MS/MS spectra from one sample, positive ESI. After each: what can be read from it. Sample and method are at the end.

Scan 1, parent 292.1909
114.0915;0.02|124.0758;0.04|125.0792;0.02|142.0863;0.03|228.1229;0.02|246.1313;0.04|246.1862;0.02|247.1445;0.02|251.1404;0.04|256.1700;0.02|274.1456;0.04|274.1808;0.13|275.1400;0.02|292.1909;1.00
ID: Ion formula C17H26NO3+; adduct and structure open. (p = 0.99). Observed at 3.9 min.
Fragment ions: 114.0915 = C6H12NO+ (C11H14O2 lost); 124.0758 = C7H10NO+ (C10H16O2 lost); 142.0863 = C7H12NO2+ (C10H14O lost); 246.1862 = C16H24NO+ (CH2O2 lost); 256.1700 = C17H22NO+ (2 H2O lost); 274.1808 = C17H24NO2+ (H2O lost); 292.1909 = C17H26NO3+ precursor

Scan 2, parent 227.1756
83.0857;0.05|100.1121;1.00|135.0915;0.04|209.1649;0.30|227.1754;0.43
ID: Ion formula C12H23N2O2+; adduct and structure open. (p = 1.00). Observed at 4.0 min.
Fragment ions: 83.0857 = C6H11+ (C6H12N2O2 lost); 100.1121 = C6H14N+ (C6H9NO2 lost); 209.1649 = C12H21N2O+ (H2O lost); 227.1754 = C12H23N2O2+ precursor

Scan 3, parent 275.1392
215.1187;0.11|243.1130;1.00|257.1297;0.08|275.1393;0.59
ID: Ion formula C15H19N2O3+; adduct and structure open. (p = 0.99). Observed at 4.0 min.
Fragment ions: 215.1187 = C13H15N2O+ (C2H4O2 lost); 243.1130 = C14H15N2O2+ (CH4O lost); 275.1393 = C15H19N2O3+ precursor

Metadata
Source given for the study: environmental samples
Instrument: Q Exactive
Extract: solid phase extraction (PPL), methanol
Material: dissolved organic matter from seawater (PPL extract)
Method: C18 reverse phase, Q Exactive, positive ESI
Study: Lab ETNP 2017 and 2018
Tags: DOM, marine metabolomes
Repository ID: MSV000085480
